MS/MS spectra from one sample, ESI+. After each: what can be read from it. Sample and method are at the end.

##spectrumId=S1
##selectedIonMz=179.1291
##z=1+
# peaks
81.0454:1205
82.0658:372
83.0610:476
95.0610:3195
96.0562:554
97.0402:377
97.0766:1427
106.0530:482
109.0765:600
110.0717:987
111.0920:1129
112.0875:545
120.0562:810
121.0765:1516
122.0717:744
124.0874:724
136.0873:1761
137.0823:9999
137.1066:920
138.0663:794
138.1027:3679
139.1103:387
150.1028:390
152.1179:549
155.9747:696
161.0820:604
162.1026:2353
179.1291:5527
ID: Ion formula C9H15N4+; adduct and structure open. Confidence 0.99. It comes off at 1.0 min.
Peak assignments: 179.1291 precursor | 162.1026 C9H12N3+ loss of NH3 | 138.1027 C7H12N3+ loss of C2H3N | 137.0823 C6H9N4+ loss of C3H6 | 136.0873 C7H10N3+ loss of C2H5N | 124.0874 C6H10N3+ loss of C3H5N | 122.0717 C6H8N3+ loss of C3H7N | 121.0765 C7H9N2+ loss of C2H6N2 | 120.0562 C6H6N3+ loss of C3H9N | 112.0875 C5H10N3+ loss of C4H5N | 111.0920 C6H11N2+ loss of C3H4N2 | 110.0717 C5H8N3+ loss of C4H7N | 109.0765 C6H9N2+ loss of C3H6N2 | 97.0766 C5H9N2+ loss of C4H6N2 | 96.0562 C4H6N3+ loss of C5H9N | 95.0610 C5H7N2+ loss of C4H8N2 | 83.0610 C4H7N2+ loss of C5H8N2 | 81.0454 C4H5N2+ loss of C5H10N2

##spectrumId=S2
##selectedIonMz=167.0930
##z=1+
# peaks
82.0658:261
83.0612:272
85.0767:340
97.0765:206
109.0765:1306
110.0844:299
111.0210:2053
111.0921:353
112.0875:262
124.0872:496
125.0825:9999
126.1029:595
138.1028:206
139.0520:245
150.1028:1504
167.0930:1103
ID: C7H11N4O+; most likely C7H10N4O as [M+H]+. No structure assigned. Likely class: Organonitrogen compounds. Confidence 0.92. It comes off at 0.6 min.
Possible structures for C7H10N4O [M+H]+ (probability): CC(=O)Nc1nc(C)nc(C)n1 (in silico), p=0.06 | CC(=O)Nc1nnc(C)c(C)n1 (in silico), p=0.05 | N-[6-(methylamino)pyrimidin-4-yl]acetamide, CNc1cc(NC(C)=O)ncn1, p=0.04 | something else, p=0.85
Peak assignments: 167.0930 precursor | 125.0825 C5H9N4+ loss of C2H2O | 124.0872 C6H10N3+ loss of HNCO | 109.0765 C6H9N2+ loss of CH2N2O

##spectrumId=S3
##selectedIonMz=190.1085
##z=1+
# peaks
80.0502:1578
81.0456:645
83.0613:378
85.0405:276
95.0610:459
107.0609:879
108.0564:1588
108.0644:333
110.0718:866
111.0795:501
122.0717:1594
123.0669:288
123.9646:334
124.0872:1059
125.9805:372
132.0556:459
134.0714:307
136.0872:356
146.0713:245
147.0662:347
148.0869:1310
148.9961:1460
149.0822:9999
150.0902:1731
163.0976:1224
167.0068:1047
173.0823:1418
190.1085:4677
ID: Ion formula C9H12N5+; adduct and structure open. Confidence 0.99. It comes off at 1.1 min.
Peak assignments: 190.1085 precursor | 173.0823 C9H9N4+ loss of NH3 | 150.0902 C7H10N4+• | 149.0822 C7H9N4+ loss of C2H3N | 148.0869 C8H10N3+ loss of CH2N2 | 132.0556 C7H6N3+ loss of C2H6N2 | 124.0872 C6H10N3+ loss of C3H2N2 | 122.0717 C6H8N3+ loss of C3H4N2 | 110.0718 C5H8N3+ loss of C4H4N2 | 108.0564 C5H6N3+ loss of C4H6N2 | 107.0609 C6H7N2+ loss of C3H5N3 | 95.0610 C5H7N2+ loss of C4H5N3 | 81.0456 C4H5N2+ loss of C5H7N3 | 80.0502 C5H6N+ loss of C4H6N4

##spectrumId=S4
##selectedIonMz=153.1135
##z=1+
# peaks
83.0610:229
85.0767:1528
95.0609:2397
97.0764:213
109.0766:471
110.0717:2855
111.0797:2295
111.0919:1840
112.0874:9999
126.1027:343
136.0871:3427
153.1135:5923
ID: Ion formula C7H13N4+; adduct and structure open. Confidence 1.00. It comes off at 0.9 min.
Peak assignments: 153.1135 precursor | 136.0871 C7H10N3+ loss of NH3 | 112.0874 C5H10N3+ loss of C2H3N | 111.0919 C6H11N2+ loss of CH2N2 | 110.0717 C5H8N3+ loss of C2H5N | 109.0766 C6H9N2+ loss of CH4N2 | 95.0609 C5H7N2+ loss of C2H6N2 | 85.0767 C4H9N2+ loss of C3H4N2

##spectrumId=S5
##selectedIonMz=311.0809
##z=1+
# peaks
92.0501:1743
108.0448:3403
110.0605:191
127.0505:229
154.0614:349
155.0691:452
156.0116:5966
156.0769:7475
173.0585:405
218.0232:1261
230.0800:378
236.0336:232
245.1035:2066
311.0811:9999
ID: Putatively Sulfadimethoxine (C12H14N4O4S, [M+H]+): Nc1ccc(S(=O)(=O)Nc2cc(OC)nc(OC)n2)cc1. It comes off at 0.8 min.
Peak assignments: 311.0811 precursor | 245.1035 C12H13N4O2+ loss of H2O2S | 218.0232 C6H8N3O4S+ (piece *S(=O)(=O)Nc1cc(OC)nc(OC)n1) | 156.0769 C6H10N3O2+ (piece *Nc1cc(OC)nc(OC)n1) | 156.0116 C6H6NO2S+ (piece *S(=O)(=O)c1ccc(N)cc1) | 154.0614 C6H8N3O2+ (piece *Nc1cc(OC)nc(OC)n1) | 127.0505 C5H7N2O2+ loss of C7H8N2O2S | 110.0605 C6H8NO+ | 108.0448 C6H6NO+ | 92.0501 C6H6N+ (piece *c1ccc(N)cc1)

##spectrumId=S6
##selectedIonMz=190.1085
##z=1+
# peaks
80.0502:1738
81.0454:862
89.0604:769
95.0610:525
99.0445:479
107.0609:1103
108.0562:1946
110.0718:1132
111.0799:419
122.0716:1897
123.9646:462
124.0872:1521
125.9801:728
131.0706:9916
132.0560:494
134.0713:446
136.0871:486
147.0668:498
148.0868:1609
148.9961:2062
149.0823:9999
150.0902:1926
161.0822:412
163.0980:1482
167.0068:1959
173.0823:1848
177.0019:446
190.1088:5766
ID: Ion formula C9H12N5+; adduct and structure open. Confidence 0.99. It comes off at 0.7 min.
Peak assignments: 190.1088 precursor | 173.0823 C9H9N4+ loss of NH3 | 163.0980 C8H11N4+ loss of HCN | 161.0822 C8H9N4+ loss of CH3N | 150.0902 C7H10N4+• | 149.0823 C7H9N4+ loss of C2H3N | 148.0868 C8H10N3+ loss of CH2N2 | 147.0668 C7H7N4+ loss of C2H5N | 136.0871 C7H10N3+ loss of C2H2N2 | 134.0713 C7H8N3+ loss of C2H4N2 | 132.0560 C7H6N3+ loss of C2H6N2 | 124.0872 C6H10N3+ loss of C3H2N2 | 122.0716 C6H8N3+ loss of C3H4N2 | 110.0718 C5H8N3+ loss of C4H4N2 | 108.0562 C5H6N3+ loss of C4H6N2 | 107.0609 C6H7N2+ loss of C3H5N3 | 95.0610 C5H7N2+ loss of C4H5N3 | 81.0454 C4H5N2+ loss of C5H7N3 | 80.0502 C5H6N+ loss of C4H6N4

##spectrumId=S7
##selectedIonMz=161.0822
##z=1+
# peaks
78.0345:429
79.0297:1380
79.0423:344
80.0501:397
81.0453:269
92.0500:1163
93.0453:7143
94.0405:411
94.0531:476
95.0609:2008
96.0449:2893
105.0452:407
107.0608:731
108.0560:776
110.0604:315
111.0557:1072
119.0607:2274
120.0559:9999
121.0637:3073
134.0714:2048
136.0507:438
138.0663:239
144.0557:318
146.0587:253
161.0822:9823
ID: Ion formula C8H9N4+; adduct and structure open. Confidence 1.00. It comes off at 0.2 min.
Peak assignments: 161.0822 precursor | 134.0714 C7H8N3+ loss of HCN | 121.0637 C6H7N3+• | 120.0559 C6H6N3+ loss of C2H3N | 119.0607 C7H7N2+ loss of CH2N2 | 108.0560 C5H6N3+ loss of C3H3N | 107.0608 C6H7N2+ loss of C2H2N2 | 105.0452 C6H5N2+ loss of C2H4N2 | 95.0609 C5H7N2+ loss of C3H2N2 | 94.0405 C4H4N3+ loss of C4H5N | 93.0453 C5H5N2+ loss of C3H4N2 | 92.0500 C6H6N+ loss of C2H3N3 | 79.0297 C4H3N2+ loss of C4H6N2 | 78.0345 C5H4N+ loss of C3H5N3

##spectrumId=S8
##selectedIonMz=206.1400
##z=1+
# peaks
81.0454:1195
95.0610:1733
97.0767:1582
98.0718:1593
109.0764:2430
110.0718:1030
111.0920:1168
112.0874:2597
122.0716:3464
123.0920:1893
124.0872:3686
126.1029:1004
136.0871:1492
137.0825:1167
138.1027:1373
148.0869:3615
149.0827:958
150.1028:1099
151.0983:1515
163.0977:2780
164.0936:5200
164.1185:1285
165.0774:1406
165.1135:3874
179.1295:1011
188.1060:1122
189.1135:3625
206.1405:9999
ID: Ion formula C10H16N5+; adduct and structure open. Confidence 0.97. It comes off at 0.6 min.
Peak assignments: 206.1405 precursor | 189.1135 C10H13N4+ loss of NH3 | 188.1060 C10H12N4+• | 179.1295 C9H15N4+ loss of HCN | 165.1135 C8H13N4+ loss of C2H3N | 164.1185 C9H14N3+ loss of CH2N2 | 164.0936 C7H10N5+ loss of C3H6 | 163.0977 C8H11N4+ loss of C2H5N | 151.0983 C7H11N4+ loss of C3H5N | 150.1028 C8H12N3+ loss of C2H4N2 | 149.0827 C7H9N4+ loss of C3H7N | 148.0869 C8H10N3+ loss of C2H6N2 | 138.1027 C7H12N3+ loss of C3H4N2 | 137.0825 C6H9N4+ loss of C4H7N | 136.0871 C7H10N3+ loss of C3H6N2 | 126.1029 C6H12N3+ loss of C4H4N2 | 124.0872 C6H10N3+ loss of C4H6N2 | 123.0920 C7H11N2+ loss of C3H5N3 | 122.0716 C6H8N3+ loss of C4H8N2 | 112.0874 C5H10N3+ loss of C5H6N2 | 111.0920 C6H11N2+ loss of C4H5N3 | 110.0718 C5H8N3+ loss of C5H8N2 | 109.0764 C6H9N2+ loss of C4H7N3 | 98.0718 C4H8N3+ loss of C6H8N2 | 97.0767 C5H9N2+ loss of C5H7N3 | 95.0610 C5H7N2+ loss of C5H9N3 | 81.0454 C4H5N2+ loss of C6H11N3

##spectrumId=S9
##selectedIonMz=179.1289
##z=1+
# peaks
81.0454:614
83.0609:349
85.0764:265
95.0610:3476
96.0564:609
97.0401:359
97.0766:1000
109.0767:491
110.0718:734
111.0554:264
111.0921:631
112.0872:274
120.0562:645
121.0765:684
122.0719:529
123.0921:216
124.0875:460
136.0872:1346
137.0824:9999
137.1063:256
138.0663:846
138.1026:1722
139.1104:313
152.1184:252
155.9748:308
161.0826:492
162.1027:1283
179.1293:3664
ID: Ion formula C9H15N4+; adduct and structure open. Confidence 0.99. It comes off at 0.6 min.
Peak assignments: 179.1293 precursor | 162.1027 C9H12N3+ loss of NH3 | 138.1026 C7H12N3+ loss of C2H3N | 137.0824 C6H9N4+ loss of C3H6 | 136.0872 C7H10N3+ loss of C2H5N | 124.0875 C6H10N3+ loss of C3H5N | 122.0719 C6H8N3+ loss of C3H7N | 121.0765 C7H9N2+ loss of C2H6N2 | 120.0562 C6H6N3+ loss of C3H9N | 111.0921 C6H11N2+ loss of C3H4N2 | 110.0718 C5H8N3+ loss of C4H7N | 109.0767 C6H9N2+ loss of C3H6N2 | 97.0766 C5H9N2+ loss of C4H6N2 | 96.0564 C4H6N3+ loss of C5H9N | 95.0610 C5H7N2+ loss of C4H8N2 | 81.0454 C4H5N2+ loss of C5H10N2

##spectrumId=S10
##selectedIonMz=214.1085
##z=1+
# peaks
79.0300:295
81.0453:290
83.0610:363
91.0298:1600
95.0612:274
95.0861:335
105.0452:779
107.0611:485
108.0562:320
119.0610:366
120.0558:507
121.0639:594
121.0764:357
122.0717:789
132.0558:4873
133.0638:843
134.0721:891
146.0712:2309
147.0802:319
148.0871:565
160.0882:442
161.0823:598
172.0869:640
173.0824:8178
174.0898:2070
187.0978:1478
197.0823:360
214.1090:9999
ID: Ion formula C11H12N5+; adduct and structure open. Confidence 1.00. It comes off at 1.1 min.
Peak assignments: 214.1090 precursor | 197.0823 C11H9N4+ loss of NH3 | 187.0978 C10H11N4+ loss of HCN | 173.0824 C9H9N4+ loss of C2H3N | 172.0869 C10H10N3+ loss of CH2N2 | 161.0823 C8H9N4+ loss of C3H3N | 160.0882 C9H10N3+ loss of C2H2N2 | 148.0871 C8H10N3+ loss of C3H2N2 | 146.0712 C8H8N3+ loss of C3H4N2 | 134.0721 C7H8N3+ loss of C4H4N2 | 133.0638 C7H7N3+• | 132.0558 C7H6N3+ loss of C4H6N2 | 122.0717 C6H8N3+ loss of C5H4N2 | 121.0764 C7H9N2+ loss of C4H3N3 | 120.0558 C6H6N3+ loss of C5H6N2 | 119.0610 C7H7N2+ loss of C4H5N3 | 107.0611 C6H7N2+ loss of C5H5N3 | 105.0452 C6H5N2+ loss of C5H7N3 | 91.0298 C5H3N2+ loss of C6H9N3 | 83.0610 C4H7N2+ loss of C7H5N3

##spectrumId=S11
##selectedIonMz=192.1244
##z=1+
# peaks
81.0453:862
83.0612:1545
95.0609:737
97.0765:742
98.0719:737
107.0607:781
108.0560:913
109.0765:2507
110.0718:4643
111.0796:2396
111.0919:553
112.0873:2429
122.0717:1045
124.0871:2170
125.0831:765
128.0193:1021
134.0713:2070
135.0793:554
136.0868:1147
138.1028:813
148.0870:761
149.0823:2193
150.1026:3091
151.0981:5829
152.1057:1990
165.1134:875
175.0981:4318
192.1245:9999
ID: Ion formula C9H14N5+; adduct and structure open. Confidence 0.96. It comes off at 0.8 min.
Peak assignments: 192.1245 precursor | 175.0981 C9H11N4+ loss of NH3 | 165.1134 C8H13N4+ loss of HCN | 152.1057 C7H12N4+• | 151.0981 C7H11N4+ loss of C2H3N | 150.1026 C8H12N3+ loss of CH2N2 | 149.0823 C7H9N4+ loss of C2H5N | 148.0870 C8H10N3+ loss of CH4N2 | 138.1028 C7H12N3+ loss of C2H2N2 | 136.0868 C7H10N3+ loss of C2H4N2 | 134.0713 C7H8N3+ loss of C2H6N2 | 125.0831 C5H9N4+ loss of C4H5N | 124.0871 C6H10N3+ loss of C3H4N2 | 122.0717 C6H8N3+ loss of C3H6N2 | 112.0873 C5H10N3+ loss of C4H4N2 | 111.0919 C6H11N2+ loss of C3H3N3 | 110.0718 C5H8N3+ loss of C4H6N2 | 109.0765 C6H9N2+ loss of C3H5N3 | 108.0560 C5H6N3+ loss of C4H8N2 | 107.0607 C6H7N2+ loss of C3H7N3 | 98.0719 C4H8N3+ loss of C5H6N2 | 97.0765 C5H9N2+ loss of C4H5N3 | 95.0609 C5H7N2+ loss of C4H7N3 | 83.0612 C4H7N2+ loss of C5H7N3 | 81.0453 C4H5N2+ loss of C5H9N3

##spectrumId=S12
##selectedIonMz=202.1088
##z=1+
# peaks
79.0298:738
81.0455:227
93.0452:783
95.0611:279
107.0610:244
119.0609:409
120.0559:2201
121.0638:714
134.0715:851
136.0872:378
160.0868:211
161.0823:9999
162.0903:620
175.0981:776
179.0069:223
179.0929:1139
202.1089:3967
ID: Ion formula C10H12N5+; adduct and structure open. Confidence 0.99. It comes off at 0.6 min.
Peak assignments: 202.1089 precursor | 175.0981 C9H11N4+ loss of HCN | 161.0823 C8H9N4+ loss of C2H3N | 134.0715 C7H8N3+ loss of C3H4N2 | 120.0559 C6H6N3+ loss of C4H6N2 | 119.0609 C7H7N2+ loss of C3H5N3 | 93.0452 C5H5N2+ loss of C5H7N3 | 79.0298 C4H3N2+ loss of C6H9N3

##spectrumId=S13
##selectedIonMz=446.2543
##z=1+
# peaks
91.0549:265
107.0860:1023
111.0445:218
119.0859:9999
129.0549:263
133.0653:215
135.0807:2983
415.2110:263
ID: C25H36NO6+; most likely C25H32O6 as [M+NH4]+. No structure assigned. Confidence 0.90. It comes off at 0.8 min.
Possible structures for C25H32O6 [M+NH4]+ (probability): Cc1ccc(C2OC(C(O)CO)C3OC(c4ccc(C)c(C)c4)OC(C)C3O2)cc1C, p=0.13 | Cc1ccc(C2OC3COC(c4ccc(C(C)C)cc4)OC3C(C(O)CO)O2)cc1C, p=0.09 | Cc1ccc(C2OCC3OC(c4ccc(C(C)C)cc4)OC(C(O)CO)C3O2)cc1C, p=0.05 | something else, p=0.73
Peak assignments: 135.0807 C9H11O+ | 119.0859 C9H11+ | 107.0860 C8H11+

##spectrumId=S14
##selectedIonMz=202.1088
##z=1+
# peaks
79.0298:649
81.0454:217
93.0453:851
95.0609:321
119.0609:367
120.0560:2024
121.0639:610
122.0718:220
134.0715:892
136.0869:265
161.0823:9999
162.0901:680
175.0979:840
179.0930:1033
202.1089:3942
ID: Ion formula C10H12N5+; adduct and structure open. Confidence 0.99. It comes off at 1.0 min.
Peak assignments: 202.1089 precursor | 175.0979 C9H11N4+ loss of HCN | 161.0823 C8H9N4+ loss of C2H3N | 134.0715 C7H8N3+ loss of C3H4N2 | 120.0560 C6H6N3+ loss of C4H6N2 | 93.0453 C5H5N2+ loss of C5H7N3 | 79.0298 C4H3N2+ loss of C6H9N3

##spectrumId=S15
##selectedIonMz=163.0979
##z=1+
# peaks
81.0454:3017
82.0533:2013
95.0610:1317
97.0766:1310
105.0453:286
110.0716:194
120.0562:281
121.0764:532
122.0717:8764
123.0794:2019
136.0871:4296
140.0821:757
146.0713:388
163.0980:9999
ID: Ion formula C8H11N4+; adduct and structure open. Confidence 1.00. It comes off at 0.5 min.
Peak assignments: 163.0980 precursor | 146.0713 C8H8N3+ loss of NH3 | 136.0871 C7H10N3+ loss of HCN | 123.0794 C6H9N3+• | 122.0717 C6H8N3+ loss of C2H3N | 121.0764 C7H9N2+ loss of CH2N2 | 97.0766 C5H9N2+ loss of C3H2N2 | 95.0610 C5H7N2+ loss of C3H4N2 | 81.0454 C4H5N2+ loss of C4H6N2

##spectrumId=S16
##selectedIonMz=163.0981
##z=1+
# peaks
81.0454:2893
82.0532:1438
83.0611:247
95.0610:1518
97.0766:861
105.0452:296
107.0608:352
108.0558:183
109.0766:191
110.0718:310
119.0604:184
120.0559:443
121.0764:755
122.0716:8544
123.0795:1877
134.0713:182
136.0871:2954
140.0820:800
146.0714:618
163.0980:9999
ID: Ion formula C8H11N4+; adduct and structure open. Confidence 1.00. It comes off at 0.8 min.
Peak assignments: 163.0980 precursor | 146.0714 C8H8N3+ loss of NH3 | 136.0871 C7H10N3+ loss of HCN | 123.0795 C6H9N3+• | 122.0716 C6H8N3+ loss of C2H3N | 121.0764 C7H9N2+ loss of CH2N2 | 120.0559 C6H6N3+ loss of C2H5N | 107.0608 C6H7N2+ loss of C2H4N2 | 97.0766 C5H9N2+ loss of C3H2N2 | 95.0610 C5H7N2+ loss of C3H4N2 | 81.0454 C4H5N2+ loss of C4H6N2

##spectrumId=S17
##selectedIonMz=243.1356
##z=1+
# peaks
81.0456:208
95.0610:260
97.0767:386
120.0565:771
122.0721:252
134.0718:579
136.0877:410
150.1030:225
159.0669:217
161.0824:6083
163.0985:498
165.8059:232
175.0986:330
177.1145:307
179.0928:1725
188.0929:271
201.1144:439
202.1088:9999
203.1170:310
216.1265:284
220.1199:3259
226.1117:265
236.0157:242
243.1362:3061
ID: Ion formula C12H15N6+; adduct and structure open. This ion alone may not settle the call. Confidence 0.97. It comes off at 0.6 min.
Peak assignments: 243.1362 precursor | 202.1088 C10H12N5+ loss of C2H3N | 201.1144 C11H13N4+ loss of CH2N2 | 163.0985 C8H11N4+ loss of C4H4N2 | 161.0824 C8H9N4+ loss of C4H6N2 | 136.0877 C7H10N3+ loss of C5H5N3 | 134.0718 C7H8N3+ loss of C5H7N3 | 120.0565 C6H6N3+ loss of C6H9N3

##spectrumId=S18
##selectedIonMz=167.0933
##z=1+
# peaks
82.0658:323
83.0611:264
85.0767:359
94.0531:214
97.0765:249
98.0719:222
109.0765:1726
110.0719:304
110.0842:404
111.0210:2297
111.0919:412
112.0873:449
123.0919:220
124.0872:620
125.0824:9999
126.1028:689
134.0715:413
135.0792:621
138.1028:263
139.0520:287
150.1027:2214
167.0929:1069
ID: C7H11N4O+; most likely C7H10N4O as [M+H]+. No structure assigned. Confidence 0.91. It comes off at 1.0 min.
Possible structures for C7H10N4O [M+H]+ (probability): CC(=O)Nc1nc(C)nc(C)n1 (in silico), p=0.06 | CC(=O)Nc1nnc(C)c(C)n1 (in silico), p=0.05 | N-[6-(methylamino)pyrimidin-4-yl]acetamide, CNc1cc(NC(C)=O)ncn1, p=0.04 | something else, p=0.85
Peak assignments: 167.0929 precursor | 125.0824 C5H9N4+ loss of C2H2O | 124.0872 C6H10N3+ loss of HNCO | 112.0873 C5H10N3+ loss of C2HNO | 111.0919 C6H11N2+ loss of CN2O | 109.0765 C6H9N2+ loss of CH2N2O

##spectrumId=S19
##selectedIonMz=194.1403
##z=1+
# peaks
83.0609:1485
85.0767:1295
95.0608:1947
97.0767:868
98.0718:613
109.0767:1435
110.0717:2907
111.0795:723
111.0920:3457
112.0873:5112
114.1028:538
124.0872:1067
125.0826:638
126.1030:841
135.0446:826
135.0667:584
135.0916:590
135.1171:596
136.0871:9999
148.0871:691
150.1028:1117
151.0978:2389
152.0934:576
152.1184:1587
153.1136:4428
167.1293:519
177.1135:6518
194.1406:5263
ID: Ion formula C9H16N5+; adduct and structure open. Confidence 1.00. It comes off at 1.0 min.
Peak assignments: 194.1406 precursor | 167.1293 C8H15N4+ loss of HCN | 153.1136 C7H13N4+ loss of C2H3N | 152.1184 C8H14N3+ loss of CH2N2 | 152.0934 C6H10N5+ loss of C3H6 | 151.0978 C7H11N4+ loss of C2H5N | 150.1028 C8H12N3+ loss of CH4N2 | 148.0871 C8H10N3+ loss of CH6N2 | 136.0871 C7H10N3+ loss of C2H6N2 | 135.0916 C8H11N2+ loss of CH5N3 | 135.0667 C6H7N4+ loss of C3H9N | 126.1030 C6H12N3+ loss of C3H4N2 | 125.0826 C5H9N4+ loss of C4H7N | 124.0872 C6H10N3+ loss of C3H6N2 | 114.1028 C5H12N3+ loss of C4H4N2 | 112.0873 C5H10N3+ loss of C4H6N2 | 111.0920 C6H11N2+ loss of C3H5N3 | 110.0717 C5H8N3+ loss of C4H8N2 | 109.0767 C6H9N2+ loss of C3H7N3 | 98.0718 C4H8N3+ loss of C5H8N2 | 97.0767 C5H9N2+ loss of C4H7N3 | 95.0608 C5H7N2+ loss of C4H9N3 | 85.0767 C4H9N2+ loss of C5H7N3 | 83.0609 C4H7N2+ loss of C5H9N3

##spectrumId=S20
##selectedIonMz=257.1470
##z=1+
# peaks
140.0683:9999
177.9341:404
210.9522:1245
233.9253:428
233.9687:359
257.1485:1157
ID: Ion formula C10H22N2NaO4+; adduct and structure open. This ion alone may not settle the call. Confidence 0.93. It comes off at 1.1 min.
Peak assignments: 257.1485 precursor | 140.0683 C5H11NNaO2+ loss of C5H11NO2

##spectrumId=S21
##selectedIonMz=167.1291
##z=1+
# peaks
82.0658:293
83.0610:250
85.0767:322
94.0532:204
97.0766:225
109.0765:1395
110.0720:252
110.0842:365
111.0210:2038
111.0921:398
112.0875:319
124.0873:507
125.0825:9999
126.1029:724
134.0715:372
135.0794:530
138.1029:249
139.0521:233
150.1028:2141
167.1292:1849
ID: C8H15N4+; most likely C8H14N4 as [M+H]+. No structure assigned. Confidence 0.88. It comes off at 1.0 min.
Peak assignments: 167.1292 precursor | 150.1028 C8H12N3+ loss of NH3 | 126.1029 C6H12N3+ loss of C2H3N | 125.0825 C5H9N4+ loss of C3H6 | 124.0873 C6H10N3+ loss of C2H5N | 109.0765 C6H9N2+ loss of C2H6N2

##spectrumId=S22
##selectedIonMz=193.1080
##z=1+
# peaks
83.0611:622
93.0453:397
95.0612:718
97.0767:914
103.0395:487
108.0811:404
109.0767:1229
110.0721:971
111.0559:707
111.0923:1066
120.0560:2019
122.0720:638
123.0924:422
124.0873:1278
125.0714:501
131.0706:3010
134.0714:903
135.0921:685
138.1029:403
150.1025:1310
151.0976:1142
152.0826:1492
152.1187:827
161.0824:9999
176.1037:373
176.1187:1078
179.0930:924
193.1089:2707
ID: Ion formula C9H13N4O+; adduct and structure open. Confidence 0.99. It comes off at 0.9 min.
Peak assignments: 193.1089 precursor | 179.0930 C8H11N4O+ loss of CH2 | 161.0824 C8H9N4+ loss of CH4O | 152.0826 C7H10N3O+ loss of C2H3N | 151.0976 C7H11N4+ loss of C2H2O | 150.1025 C8H12N3+ loss of HNCO | 138.1029 C7H12N3+ loss of C2HNO | 135.0921 C8H11N2+ loss of CH2N2O | 134.0714 C7H8N3+ loss of C2H5NO | 125.0714 C6H9N2O+ loss of C3H4N2 | 124.0873 C6H10N3+ loss of C3H3NO | 123.0924 C7H11N2+ loss of C2H2N2O | 122.0720 C6H8N3+ loss of C3H5NO | 120.0560 C6H6N3+ loss of C3H7NO | 111.0923 C6H11N2+ loss of C3H2N2O | 111.0559 C5H7N2O+ loss of C4H6N2 | 110.0721 C5H8N3+ loss of C4H5NO | 109.0767 C6H9N2+ loss of C3H4N2O | 108.0811 C7H10N+ loss of C2H3N3O | 97.0767 C5H9N2+ loss of C4H4N2O | 95.0612 C5H7N2+ loss of C4H6N2O | 83.0611 C4H7N2+ loss of C5H6N2O

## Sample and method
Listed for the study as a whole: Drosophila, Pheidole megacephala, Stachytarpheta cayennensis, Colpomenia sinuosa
Acquired on: Q Exactive
Method: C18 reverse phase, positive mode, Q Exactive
Latitude and longitude as deposited: 21.65 N, 158.07 W
Material: insect
Extract: methanol-water (4:1)
Data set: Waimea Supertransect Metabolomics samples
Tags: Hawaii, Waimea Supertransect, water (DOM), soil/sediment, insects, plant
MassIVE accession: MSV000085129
